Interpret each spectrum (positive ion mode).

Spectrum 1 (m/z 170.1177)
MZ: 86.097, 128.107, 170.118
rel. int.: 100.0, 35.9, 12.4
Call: Ion formula C9H16NO2+; adduct and structure open. May be an in-source fragment. (p = 0.99). Elutes at 7.0 min.
Peak assignments: 86.097 = C5H12N+ loss of C4H4O2; 128.107 = C7H14NO+ loss of C2H2O; 170.118 = precursor

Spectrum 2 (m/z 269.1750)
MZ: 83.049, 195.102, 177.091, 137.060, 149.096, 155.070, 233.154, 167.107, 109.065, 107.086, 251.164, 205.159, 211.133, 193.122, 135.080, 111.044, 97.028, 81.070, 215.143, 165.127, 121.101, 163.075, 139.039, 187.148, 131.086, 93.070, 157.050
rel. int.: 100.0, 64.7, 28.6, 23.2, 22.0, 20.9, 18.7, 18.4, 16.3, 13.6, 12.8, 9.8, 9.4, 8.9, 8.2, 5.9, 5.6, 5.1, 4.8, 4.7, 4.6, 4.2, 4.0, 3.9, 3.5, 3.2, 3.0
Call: Ion formula C15H25O4+; adduct and structure open. (p = 1.00). Elutes at 7.1 min.
Peak assignments: 81.070 = C6H9+ loss of C9H16O4; 83.049 = C5H7O+ loss of C10H18O3; 97.028 = C5H5O2+ loss of C10H20O2; 107.086 = C8H11+ loss of C7H14O4; 109.065 = C7H9O+ loss of C8H16O3; 111.044 = C6H7O2+ loss of C9H18O2; 121.101 = C9H13+ loss of C6H12O4; 135.080 = C9H11O+ loss of C6H14O3; 137.060 = C8H9O2+ loss of C7H16O2; 139.039 = C7H7O3+ loss of C8H18O; 149.096 = C10H13O+ loss of C5H12O3; 155.070 = C8H11O3+ loss of C7H14O; 165.127 = C11H17O+ loss of C4H8O3; 167.107 = C10H15O2+ loss of C5H10O2; 193.122 = C12H17O2+ loss of C3H8O2; 195.102 = C11H15O3+ loss of C4H10O; 205.159 = C14H21O+ loss of CH2O2 + H2O; 211.133 = C12H19O3+ loss of C3H6O; 215.143 = C15H19O+ loss of 3 H2O; 233.154 = C15H21O2+ loss of 2 H2O; 251.164 = C15H23O3+ loss of H2O

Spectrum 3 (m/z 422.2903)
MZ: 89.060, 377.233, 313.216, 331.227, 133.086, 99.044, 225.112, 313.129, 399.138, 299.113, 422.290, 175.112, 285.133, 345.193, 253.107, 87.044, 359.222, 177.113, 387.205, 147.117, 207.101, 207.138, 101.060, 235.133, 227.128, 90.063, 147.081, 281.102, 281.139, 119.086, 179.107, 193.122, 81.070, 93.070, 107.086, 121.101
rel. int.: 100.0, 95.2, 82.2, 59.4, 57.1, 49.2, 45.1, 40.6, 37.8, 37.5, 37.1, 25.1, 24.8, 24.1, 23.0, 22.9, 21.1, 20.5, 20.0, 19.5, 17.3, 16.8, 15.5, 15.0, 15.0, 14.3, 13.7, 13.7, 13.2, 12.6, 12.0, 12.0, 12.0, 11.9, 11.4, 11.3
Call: Ion formula C24H40NO5+; adduct and structure open. (p = 0.90). Elutes at 7.1 min.
Peak assignments: 81.070 = C6H9+; 87.044 = C4H7O2+; 93.070 = C7H9+; 99.044 = C5H7O2+; 101.060 = C5H9O2+; 107.086 = C8H11+; 119.086 = C9H11+; 121.101 = C9H13+; 147.081 = C10H11O+; 147.117 = C11H15+; 175.112 = C12H15O+; 179.107 = C11H15O2+; 193.122 = C12H17O2+; 207.101 = C12H15O3+; 207.138 = C13H19O2+; 225.112 = C12H17O4+ loss of C12H23NO; 227.128 = C12H19O4+ loss of C12H21NO; 235.133 = C14H19O3+ loss of C10H21NO2; 253.107 = C13H17O5+ loss of C11H23N; 281.139 = C15H21O5+ loss of C9H19N; 313.216 = C21H29O2+ loss of C3H11NO3; 331.227 = C21H31O3+ loss of C3H9NO2; 359.222 = C22H31O4+ loss of C2H9NO; 377.233 = C22H33O5+ loss of C2H7N; 422.290 = precursor

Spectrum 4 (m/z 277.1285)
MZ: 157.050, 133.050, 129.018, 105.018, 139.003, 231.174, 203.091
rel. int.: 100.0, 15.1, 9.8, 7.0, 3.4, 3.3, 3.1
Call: [M+H]+ of Triethyl citrate (C12H20O7); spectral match. CCOC(=O)CC(O)(CC(=O)OCC)C(=O)OCC. (Organic acids and derivatives / Carboxylic acids and derivatives). Elutes at 7.1 min.
Peak assignments: 105.018 = C3H5O4+ loss of C9H16O3; 129.018 = C5H5O4+ loss of C7H16O3; 133.050 = C5H9O4+ loss of C7H12O3; 157.050 = C7H9O4+ loss of C5H12O3; 203.091 = C9H15O5+ loss of C3H6O2

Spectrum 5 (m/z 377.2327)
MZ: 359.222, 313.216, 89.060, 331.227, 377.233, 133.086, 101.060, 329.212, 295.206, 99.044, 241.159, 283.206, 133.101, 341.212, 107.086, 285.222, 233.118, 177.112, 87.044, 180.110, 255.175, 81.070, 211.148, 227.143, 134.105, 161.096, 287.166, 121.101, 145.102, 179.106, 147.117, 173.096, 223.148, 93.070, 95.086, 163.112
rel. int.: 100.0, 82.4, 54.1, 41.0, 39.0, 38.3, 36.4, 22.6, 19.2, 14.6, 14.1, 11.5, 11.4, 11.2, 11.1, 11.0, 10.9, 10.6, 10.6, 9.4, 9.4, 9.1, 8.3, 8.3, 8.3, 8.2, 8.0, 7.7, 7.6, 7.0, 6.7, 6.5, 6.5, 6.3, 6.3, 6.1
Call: Ion formula C22H33O5+; adduct and structure open. (p = 0.99) Co-elutes with scan 3, which gives this ion as a fragment: possibly formed in the source. Elutes at 7.1 min.
Peak assignments: 81.070 = C6H9+; 87.044 = C4H7O2+; 93.070 = C7H9+; 95.086 = C7H11+; 99.044 = C5H7O2+; 101.060 = C5H9O2+; 107.086 = C8H11+; 121.101 = C9H13+; 145.102 = C11H13+; 147.117 = C11H15+; 161.096 = C11H13O+; 163.112 = C11H15O+; 173.096 = C12H13O+; 179.106 = C11H15O2+ loss of C11H18O3; 211.148 = C16H19+ loss of C6H14O5; 227.143 = C16H19O+ loss of C6H14O4; 233.118 = C14H17O3+ loss of C8H16O2; 241.159 = C17H21O+ loss of C5H12O4; 255.175 = C18H23O+ loss of C4H10O4; 283.206 = C20H27O+ loss of C2H6O4; 285.222 = C20H29O+ loss of C2H4O4; 295.206 = C21H27O+ loss of CH6O4; 313.216 = C21H29O2+ loss of CH2O2 + H2O; 329.212 = C21H29O3+ loss of CH4O2; 331.227 = C21H31O3+ loss of CH2O2; 341.212 = C22H29O3+ loss of 2 H2O; 359.222 = C22H31O4+ loss of H2O; 377.233 = precursor

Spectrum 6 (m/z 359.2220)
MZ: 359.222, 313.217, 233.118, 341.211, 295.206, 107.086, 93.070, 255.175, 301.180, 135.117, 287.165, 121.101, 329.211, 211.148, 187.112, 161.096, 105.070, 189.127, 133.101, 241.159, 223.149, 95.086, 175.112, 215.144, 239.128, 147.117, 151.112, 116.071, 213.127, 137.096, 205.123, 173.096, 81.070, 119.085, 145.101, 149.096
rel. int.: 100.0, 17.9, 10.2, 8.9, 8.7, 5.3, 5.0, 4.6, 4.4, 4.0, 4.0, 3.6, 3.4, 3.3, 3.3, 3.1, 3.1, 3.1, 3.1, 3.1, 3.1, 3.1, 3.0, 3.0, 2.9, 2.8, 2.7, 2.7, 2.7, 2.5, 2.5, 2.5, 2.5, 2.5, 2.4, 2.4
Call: Ion formula C22H31O4+; adduct and structure open. (p = 0.99) Possibly an in-source product of scan 3. Elutes at 7.1 min.
Peak assignments: 81.070 = C6H9+; 93.070 = C7H9+; 95.086 = C7H11+; 105.070 = C8H9+; 107.086 = C8H11+; 119.085 = C9H11+; 121.101 = C9H13+; 135.117 = C10H15+; 137.096 = C9H13O+; 145.101 = C11H13+; 147.117 = C11H15+; 149.096 = C10H13O+; 151.112 = C10H15O+; 161.096 = C11H13O+ loss of C11H18O3; 173.096 = C12H13O+ loss of C10H18O3; 175.112 = C12H15O+ loss of C10H16O3; 187.112 = C13H15O+ loss of C9H16O3; 189.127 = C13H17O+ loss of C9H14O3; 205.123 = C13H17O2+ loss of C9H14O2; 211.148 = C16H19+ loss of C6H12O4; 213.127 = C15H17O+ loss of C7H14O3; 215.144 = C15H19O+ loss of C7H12O3; 223.149 = C17H19+ loss of C5H12O4; 233.118 = C14H17O3+ loss of C8H14O; 239.128 = C13H19O4+ loss of C9H12; 241.159 = C17H21O+ loss of C5H10O3; 255.175 = C18H23O+ loss of C4H8O3; 287.165 = C18H23O3+ loss of C4H8O; 295.206 = C21H27O+ loss of CH2O2 + H2O; 301.180 = C19H25O3+ loss of C3H6O; 313.217 = C21H29O2+ loss of CH2O2; 329.211 = C21H29O3+ loss of CH2O; 341.211 = C22H29O3+ loss of H2O; 359.222 = precursor

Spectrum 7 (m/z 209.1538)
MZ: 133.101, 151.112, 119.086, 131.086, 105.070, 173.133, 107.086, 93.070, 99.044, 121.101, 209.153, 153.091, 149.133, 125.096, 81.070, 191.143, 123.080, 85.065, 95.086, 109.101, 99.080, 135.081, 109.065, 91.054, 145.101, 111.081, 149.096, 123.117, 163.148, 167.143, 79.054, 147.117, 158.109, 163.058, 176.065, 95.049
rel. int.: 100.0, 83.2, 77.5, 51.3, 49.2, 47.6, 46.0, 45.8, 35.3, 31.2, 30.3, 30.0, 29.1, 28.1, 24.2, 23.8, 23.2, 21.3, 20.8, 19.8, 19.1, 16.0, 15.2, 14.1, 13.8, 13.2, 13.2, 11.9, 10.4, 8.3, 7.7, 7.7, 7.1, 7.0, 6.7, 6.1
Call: Ion formula C13H21O2+; adduct and structure open. (p = 1.00). Elutes at 7.1 min.
Peak assignments: 79.054 = C6H7+ loss of C7H14O2; 81.070 = C6H9+ loss of C7H12O2; 85.065 = C5H9O+ loss of C8H12O; 91.054 = C7H7+ loss of C6H14O2; 93.070 = C7H9+ loss of C6H12O2; 95.049 = C6H7O+ loss of C7H14O; 95.086 = C7H11+ loss of C6H10O2; 99.044 = C5H7O2+ loss of C8H14; 99.080 = C6H11O+ loss of C7H10O; 105.070 = C8H9+ loss of C5H12O2; 107.086 = C8H11+ loss of C5H10O2; 109.065 = C7H9O+ loss of C6H12O; 109.101 = C8H13+ loss of C5H8O2; 111.081 = C7H11O+ loss of C6H10O; 119.086 = C9H11+ loss of C4H10O2; 121.101 = C9H13+ loss of C4H8O2; 123.080 = C8H11O+ loss of C5H10O; 123.117 = C9H15+ loss of C4H6O2; 125.096 = C8H13O+ loss of C5H8O; 131.086 = C10H11+ loss of C3H10O2; 135.081 = C9H11O+ loss of C4H10O; 145.101 = C11H13+ loss of C2H8O2; 147.117 = C11H15+ loss of C2H6O2; 149.096 = C10H13O+ loss of C3H8O; 149.133 = C11H17+ loss of C2H4O2; 151.112 = C10H15O+ loss of C3H6O; 153.091 = C9H13O2+ loss of C4H8; 163.148 = C12H19+ loss of CH2O2; 167.143 = C11H19O+ loss of C2H2O; 173.133 = C13H17+ loss of 2 H2O; 191.143 = C13H19O+ loss of H2O; 209.153 = precursor

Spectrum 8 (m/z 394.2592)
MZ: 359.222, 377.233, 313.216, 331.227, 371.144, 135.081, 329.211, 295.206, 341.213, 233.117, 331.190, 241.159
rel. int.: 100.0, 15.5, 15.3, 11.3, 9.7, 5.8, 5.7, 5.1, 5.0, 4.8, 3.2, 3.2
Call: Ion C22H36NO5+, likely [M+NH4]+ of C22H32O5; structure open. (p = 0.98). Elutes at 7.1 min.
Peak assignments: 135.081 = C9H11O+; 233.117 = C14H17O3+ loss of C8H19NO2; 295.206 = C21H27O+ loss of CH9NO4; 313.216 = C21H29O2+ loss of CH7NO3; 329.211 = C21H29O3+ loss of CH7NO2; 331.227 = C21H31O3+ loss of CH5NO2; 359.222 = C22H31O4+ loss of H2O + NH3; 377.233 = C22H33O5+ loss of NH3
Ranked candidates for C22H32O5 [M+NH4]+: 0.15 CC(C)C1=CC2CC3(C4OCCO4)C4CCC(C)C4CC2(CO)C13C(=O)O; 0.85 none of these

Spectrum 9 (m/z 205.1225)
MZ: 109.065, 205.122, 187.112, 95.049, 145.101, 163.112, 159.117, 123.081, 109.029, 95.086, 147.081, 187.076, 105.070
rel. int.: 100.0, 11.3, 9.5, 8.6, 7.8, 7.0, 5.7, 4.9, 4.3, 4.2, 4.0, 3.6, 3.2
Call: Ion formula C13H17O2+; adduct and structure open. (p = 1.00). Elutes at 7.1 min.
Peak assignments: 95.049 = C6H7O+ loss of C7H10O; 95.086 = C7H11+ loss of C6H6O2; 109.029 = C6H5O2+ loss of C7H12; 109.065 = C7H9O+ loss of C6H8O; 123.081 = C8H11O+ loss of C5H6O; 145.101 = C11H13+ loss of C2H4O2; 159.117 = C12H15+ loss of CH2O2; 163.112 = C11H15O+ loss of C2H2O; 187.112 = C13H15O+ loss of H2O; 205.122 = precursor

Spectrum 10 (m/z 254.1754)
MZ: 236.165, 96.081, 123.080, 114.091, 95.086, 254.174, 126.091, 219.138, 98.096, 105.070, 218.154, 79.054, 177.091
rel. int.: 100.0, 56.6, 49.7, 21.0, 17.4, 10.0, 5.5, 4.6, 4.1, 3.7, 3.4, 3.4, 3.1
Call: Ion formula C14H24NO3+; adduct and structure open. (p = 1.00). Elutes at 7.2 min.
Peak assignments: 95.086 = C7H11+ loss of C7H13NO3; 96.081 = C6H10N+ loss of C8H14O3; 98.096 = C6H12N+ loss of C8H12O3; 114.091 = C6H12NO+ loss of C8H12O2; 123.080 = C8H11O+ loss of C6H13NO2; 126.091 = C7H12NO+ loss of C7H12O2; 219.138 = C14H19O2+ loss of H2O + NH3; 236.165 = C14H22NO2+ loss of H2O; 254.174 = precursor

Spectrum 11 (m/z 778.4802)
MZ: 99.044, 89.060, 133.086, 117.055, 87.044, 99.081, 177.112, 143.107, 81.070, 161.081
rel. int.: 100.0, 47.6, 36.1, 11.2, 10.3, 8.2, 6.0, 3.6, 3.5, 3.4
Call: Ion C35H72NO17+, likely [M+NH4]+ of C35H68O17; structure open. (p = 0.99). Elutes at 7.2 min.
Peak assignments: 87.044 = C4H7O2+; 89.060 = C4H9O2+; 99.044 = C5H7O2+; 99.081 = C6H11O+; 117.055 = C5H9O3+; 177.112 = C8H17O4+
Ranked candidates for C35H68O17 [M+NH4]+: 0.16 C#CCOCCOCCOCCOCCOCCOCCOCCOCCOCCOCCOCCOCCOCCOCCOCCOCCO; 0.84 none of these

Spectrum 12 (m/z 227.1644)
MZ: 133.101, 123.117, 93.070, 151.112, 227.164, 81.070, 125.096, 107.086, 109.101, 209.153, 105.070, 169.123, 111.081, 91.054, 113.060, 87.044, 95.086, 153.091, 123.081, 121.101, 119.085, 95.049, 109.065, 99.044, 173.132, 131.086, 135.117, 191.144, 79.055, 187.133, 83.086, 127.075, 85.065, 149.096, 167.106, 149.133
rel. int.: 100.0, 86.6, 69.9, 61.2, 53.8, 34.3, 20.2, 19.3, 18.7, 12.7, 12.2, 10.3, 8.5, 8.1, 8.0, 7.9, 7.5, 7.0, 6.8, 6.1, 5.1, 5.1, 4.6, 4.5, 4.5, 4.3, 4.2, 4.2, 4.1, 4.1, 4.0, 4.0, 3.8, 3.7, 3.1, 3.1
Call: Ion C13H23O3+, likely [M+H]+ of C13H22O3; structure open. (p = 0.85). Elutes at 7.2 min.
Peak assignments: 79.055 = C6H7+ loss of C7H16O3; 81.070 = C6H9+ loss of C7H14O3; 83.086 = C6H11+ loss of C7H12O3; 87.044 = C4H7O2+ loss of C9H16O; 91.054 = C7H7+ loss of C6H16O3; 93.070 = C7H9+ loss of C6H14O3; 95.049 = C6H7O+ loss of C7H16O2; 95.086 = C7H11+ loss of C6H12O3; 99.044 = C5H7O2+ loss of C8H16O; 105.070 = C8H9+ loss of C5H14O3; 107.086 = C8H11+ loss of C5H12O3; 109.065 = C7H9O+ loss of C6H14O2; 109.101 = C8H13+ loss of C5H10O3; 111.081 = C7H11O+ loss of C6H12O2; 113.060 = C6H9O2+ loss of C7H14O; 119.085 = C9H11+ loss of C4H12O3; 121.101 = C9H13+ loss of C4H10O3; 123.081 = C8H11O+ loss of C5H12O2; 123.117 = C9H15+ loss of C4H8O3; 125.096 = C8H13O+ loss of C5H10O2; 127.075 = C7H11O2+ loss of C6H12O; 131.086 = C10H11+ loss of C3H12O3; 135.117 = C10H15+ loss of C3H8O3; 151.112 = C10H15O+ loss of C3H8O2; 153.091 = C9H13O2+ loss of C4H10O; 169.123 = C10H17O2+ loss of C3H6O; 173.132 = C13H17+ loss of 3 H2O; 187.133 = C10H19O3+ loss of C3H4; 191.144 = C13H19O+ loss of 2 H2O; 209.153 = C13H21O2+ loss of H2O; 227.164 = precursor

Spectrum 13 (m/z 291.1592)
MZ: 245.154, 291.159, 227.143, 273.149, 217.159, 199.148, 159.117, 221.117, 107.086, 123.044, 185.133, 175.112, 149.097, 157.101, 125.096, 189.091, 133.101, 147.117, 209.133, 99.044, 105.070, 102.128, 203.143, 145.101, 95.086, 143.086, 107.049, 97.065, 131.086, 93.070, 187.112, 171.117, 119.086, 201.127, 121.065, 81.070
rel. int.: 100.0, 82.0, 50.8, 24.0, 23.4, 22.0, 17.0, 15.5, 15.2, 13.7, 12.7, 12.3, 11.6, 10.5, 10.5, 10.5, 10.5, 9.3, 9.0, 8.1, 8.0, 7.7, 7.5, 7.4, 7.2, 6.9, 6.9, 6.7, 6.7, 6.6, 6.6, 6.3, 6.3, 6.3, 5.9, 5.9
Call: Ion C17H23O4+, likely [M+H]+ of C17H22O4; structure open. (p = 0.91). Elutes at 7.2 min.
Peak assignments: 81.070 = C6H9+; 93.070 = C7H9+ loss of C10H14O4; 95.086 = C7H11+ loss of C10H12O4; 97.065 = C6H9O+ loss of C11H14O3; 99.044 = C5H7O2+ loss of C12H16O2; 105.070 = C8H9+ loss of C9H14O4; 107.049 = C7H7O+ loss of C10H16O3; 107.086 = C8H11+ loss of C9H12O4; 119.086 = C9H11+ loss of C8H12O4; 121.065 = C8H9O+ loss of C9H14O3; 123.044 = C7H7O2+ loss of C10H16O2; 125.096 = C8H13O+ loss of C9H10O3; 131.086 = C10H11+ loss of C7H12O4; 143.086 = C11H11+ loss of C6H12O4; 145.101 = C11H13+ loss of C6H10O4; 147.117 = C11H15+ loss of C6H8O4; 149.097 = C10H13O+ loss of C7H10O3; 157.101 = C12H13+ loss of C5H10O4; 159.117 = C12H15+ loss of C5H8O4; 171.117 = C13H15+ loss of C4H8O4; 175.112 = C12H15O+ loss of C5H8O3; 185.133 = C14H17+ loss of C3H6O4; 187.112 = C13H15O+ loss of C4H8O3; 189.091 = C12H13O2+ loss of C5H10O2; 199.148 = C15H19+ loss of C2H4O4; 201.127 = C14H17O+ loss of C3H6O3; 203.143 = C14H19O+ loss of C3H4O3; 209.133 = C16H17+ loss of CH6O4; 217.159 = C15H21O+ loss of C2H2O3; 221.117 = C13H17O3+ loss of C4H6O; 227.143 = C16H19O+ loss of CH2O2 + H2O; 245.154 = C16H21O2+ loss of CH2O2; 273.149 = C17H21O3+ loss of H2O; 291.159 = precursor

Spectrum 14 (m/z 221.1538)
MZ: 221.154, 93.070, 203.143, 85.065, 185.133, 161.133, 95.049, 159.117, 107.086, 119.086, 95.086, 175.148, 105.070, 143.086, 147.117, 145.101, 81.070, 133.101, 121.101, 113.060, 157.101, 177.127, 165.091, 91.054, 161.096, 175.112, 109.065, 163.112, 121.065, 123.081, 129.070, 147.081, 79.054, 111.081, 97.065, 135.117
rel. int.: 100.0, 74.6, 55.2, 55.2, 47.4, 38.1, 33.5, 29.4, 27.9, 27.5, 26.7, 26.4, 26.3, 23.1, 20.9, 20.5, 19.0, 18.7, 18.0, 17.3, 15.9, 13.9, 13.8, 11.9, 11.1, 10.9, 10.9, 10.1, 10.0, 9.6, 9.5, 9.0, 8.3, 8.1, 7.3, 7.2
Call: Ion formula C14H21O2+; adduct and structure open. (p = 0.99). Elutes at 7.3 min.
Peak assignments: 79.054 = C6H7+ loss of C8H14O2; 81.070 = C6H9+ loss of C8H12O2; 85.065 = C5H9O+ loss of C9H12O; 91.054 = C7H7+ loss of C7H14O2; 93.070 = C7H9+ loss of C7H12O2; 95.049 = C6H7O+ loss of C8H14O; 95.086 = C7H11+ loss of C7H10O2; 97.065 = C6H9O+ loss of C8H12O; 105.070 = C8H9+ loss of C6H12O2; 107.086 = C8H11+ loss of C6H10O2; 109.065 = C7H9O+ loss of C7H12O; 111.081 = C7H11O+ loss of C7H10O; 113.060 = C6H9O2+ loss of C8H12; 119.086 = C9H11+ loss of C5H10O2; 121.065 = C8H9O+ loss of C6H12O; 121.101 = C9H13+ loss of C5H8O2; 123.081 = C8H11O+ loss of C6H10O; 135.117 = C10H15+ loss of C4H6O2; 143.086 = C11H11+ loss of C3H10O2; 145.101 = C11H13+ loss of C3H8O2; 147.081 = C10H11O+ loss of C4H10O; 147.117 = C11H15+ loss of C3H6O2; 157.101 = C12H13+ loss of C2H8O2; 159.117 = C12H15+ loss of C2H6O2; 161.096 = C11H13O+ loss of C3H8O; 161.133 = C12H17+ loss of C2H4O2; 163.112 = C11H15O+ loss of C3H6O; 165.091 = C10H13O2+ loss of C4H8; 175.112 = C12H15O+ loss of C2H6O; 175.148 = C13H19+ loss of CH2O2; 177.127 = C12H17O+ loss of C2H4O; 185.133 = C14H17+ loss of 2 H2O; 203.143 = C14H19O+ loss of H2O; 221.154 = precursor

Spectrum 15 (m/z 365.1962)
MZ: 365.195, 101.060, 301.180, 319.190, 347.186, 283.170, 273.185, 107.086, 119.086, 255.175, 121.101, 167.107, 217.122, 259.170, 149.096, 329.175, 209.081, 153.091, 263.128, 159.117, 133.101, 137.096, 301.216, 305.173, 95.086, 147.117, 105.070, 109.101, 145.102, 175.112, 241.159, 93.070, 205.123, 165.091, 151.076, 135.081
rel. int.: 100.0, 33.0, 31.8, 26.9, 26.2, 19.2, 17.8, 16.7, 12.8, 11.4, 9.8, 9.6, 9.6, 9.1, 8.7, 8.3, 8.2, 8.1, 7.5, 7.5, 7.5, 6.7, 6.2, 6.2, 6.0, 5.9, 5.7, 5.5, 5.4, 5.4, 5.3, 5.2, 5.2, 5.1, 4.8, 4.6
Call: Ion C20H29O6+, likely [M+H]+ of C20H28O6; structure open. (p = 0.91). Elutes at 7.3 min.
Peak assignments: 93.070 = C7H9+; 95.086 = C7H11+; 101.060 = C5H9O2+; 105.070 = C8H9+; 107.086 = C8H11+; 109.101 = C8H13+; 119.086 = C9H11+; 121.101 = C9H13+; 135.081 = C9H11O+; 137.096 = C9H13O+; 145.102 = C11H13+; 147.117 = C11H15+; 149.096 = C10H13O+; 151.076 = C9H11O2+; 153.091 = C9H13O2+; 159.117 = C12H15+; 165.091 = C10H13O2+; 167.107 = C10H15O2+ loss of C10H14O4; 175.112 = C12H15O+ loss of C8H14O5; 205.123 = C13H17O2+ loss of C7H12O4; 209.081 = C11H13O4+ loss of C9H16O2; 217.122 = C14H17O2+ loss of C6H12O4; 241.159 = C17H21O+ loss of C3H8O5; 255.175 = C18H23O+ loss of C2H6O5; 259.170 = C17H23O2+ loss of C3H6O4; 263.128 = C15H19O4+ loss of C5H10O2; 273.185 = C18H25O2+ loss of C2H4O4; 283.170 = C19H23O2+ loss of CH6O4; 301.180 = C19H25O3+ loss of CH2O2 + H2O; 319.190 = C19H27O4+ loss of CH2O2; 329.175 = C20H25O4+ loss of 2 H2O; 347.186 = C20H27O5+ loss of H2O; 365.195 = precursor

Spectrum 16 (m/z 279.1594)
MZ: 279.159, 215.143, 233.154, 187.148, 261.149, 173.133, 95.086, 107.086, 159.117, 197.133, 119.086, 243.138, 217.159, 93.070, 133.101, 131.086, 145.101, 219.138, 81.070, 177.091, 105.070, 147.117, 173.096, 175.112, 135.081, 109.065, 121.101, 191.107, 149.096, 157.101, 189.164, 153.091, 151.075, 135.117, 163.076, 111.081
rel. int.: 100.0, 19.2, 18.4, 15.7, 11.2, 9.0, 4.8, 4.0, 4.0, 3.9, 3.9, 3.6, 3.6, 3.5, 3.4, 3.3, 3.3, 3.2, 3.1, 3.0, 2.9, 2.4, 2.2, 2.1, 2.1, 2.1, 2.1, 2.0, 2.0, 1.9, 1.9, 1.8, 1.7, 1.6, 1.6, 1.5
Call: Ion C16H23O4+, likely [M+H]+ of C16H22O4; structure open. (p = 0.79). Elutes at 7.3 min.
Peak assignments: 81.070 = C6H9+ loss of C10H14O4; 93.070 = C7H9+ loss of C9H14O4; 95.086 = C7H11+ loss of C9H12O4; 105.070 = C8H9+ loss of C8H14O4; 107.086 = C8H11+ loss of C8H12O4; 109.065 = C7H9O+ loss of C9H14O3; 111.081 = C7H11O+ loss of C9H12O3; 119.086 = C9H11+ loss of C7H12O4; 121.101 = C9H13+ loss of C7H10O4; 131.086 = C10H11+ loss of C6H12O4; 135.081 = C9H11O+ loss of C7H12O3; 135.117 = C10H15+ loss of C6H8O4; 145.101 = C11H13+ loss of C5H10O4; 147.117 = C11H15+ loss of C5H8O4; 149.096 = C10H13O+ loss of C6H10O3; 151.075 = C9H11O2+ loss of C7H12O2; 153.091 = C9H13O2+ loss of C7H10O2; 157.101 = C12H13+ loss of C4H10O4; 159.117 = C12H15+ loss of C4H8O4; 163.076 = C10H11O2+ loss of C6H12O2; 173.096 = C12H13O+ loss of C4H10O3; 173.133 = C13H17+ loss of C3H6O4; 175.112 = C12H15O+ loss of C4H8O3; 177.091 = C11H13O2+ loss of C5H10O2; 187.148 = C14H19+ loss of C2H4O4; 189.164 = C14H21+ loss of C2H2O4; 191.107 = C12H15O2+ loss of C4H8O2; 197.133 = C15H17+ loss of CH6O4; 215.143 = C15H19O+ loss of CH2O2 + H2O; 217.159 = C15H21O+ loss of CH2O3; 219.138 = C14H19O2+ loss of C2H4O2; 233.154 = C15H21O2+ loss of CH2O2; 243.138 = C16H19O2+ loss of 2 H2O; 261.149 = C16H21O3+ loss of H2O; 279.159 = precursor

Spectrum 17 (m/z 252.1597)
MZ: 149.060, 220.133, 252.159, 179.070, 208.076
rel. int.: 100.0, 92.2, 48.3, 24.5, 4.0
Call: Ion C14H22NO3+, likely [M+H]+ of C14H21NO3; structure open. Likely class: Benzene and substituted derivatives. (p = 1.00). Elutes at 7.3 min.
Peak assignments: 149.060 = C9H9O2+ loss of C5H13NO; 179.070 = C10H11O3+ loss of C4H11N; 220.133 = C13H18NO2+ loss of CH4O; 252.159 = precursor
Ranked candidates for C14H21NO3 [M+H]+: 0.14 CCN(CC)C(=O)c1cccc(C(OC)OC)c1 (in silico); 0.04 N,N-diethyl-4-methoxy-3-(methoxymethyl)benzamide, CCN(CC)C(=O)c1ccc(OC)c(COC)c1; 0.82 none of these

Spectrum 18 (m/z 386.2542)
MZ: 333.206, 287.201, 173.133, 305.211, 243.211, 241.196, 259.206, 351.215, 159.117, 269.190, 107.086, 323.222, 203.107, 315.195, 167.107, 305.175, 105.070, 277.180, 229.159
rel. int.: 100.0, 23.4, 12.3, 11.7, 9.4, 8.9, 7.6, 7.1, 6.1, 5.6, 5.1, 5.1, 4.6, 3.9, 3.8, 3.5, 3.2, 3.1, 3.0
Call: Ion C20H36NO6+, likely [M+NH4]+ of C20H32O6; structure open. (p = 0.99). Elutes at 7.4 min.
Peak assignments: 107.086 = C8H11+; 159.117 = C12H15+; 173.133 = C13H17+; 203.107 = C13H15O2+ loss of C7H21NO4; 241.196 = C18H25+ loss of C2H11NO6; 243.211 = C18H27+ loss of C2H9NO6; 259.206 = C18H27O+ loss of C2H9NO5; 269.190 = C19H25O+ loss of CH11NO5; 287.201 = C19H27O2+ loss of CH9NO4; 305.211 = C19H29O3+ loss of CH7NO3; 323.222 = C19H31O4+ loss of CH5NO2; 333.206 = C20H29O4+ loss of 2 H2O + NH3

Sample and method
Source given for the study: environmental samples
Mass spectrometer: Q Exactive
Preparation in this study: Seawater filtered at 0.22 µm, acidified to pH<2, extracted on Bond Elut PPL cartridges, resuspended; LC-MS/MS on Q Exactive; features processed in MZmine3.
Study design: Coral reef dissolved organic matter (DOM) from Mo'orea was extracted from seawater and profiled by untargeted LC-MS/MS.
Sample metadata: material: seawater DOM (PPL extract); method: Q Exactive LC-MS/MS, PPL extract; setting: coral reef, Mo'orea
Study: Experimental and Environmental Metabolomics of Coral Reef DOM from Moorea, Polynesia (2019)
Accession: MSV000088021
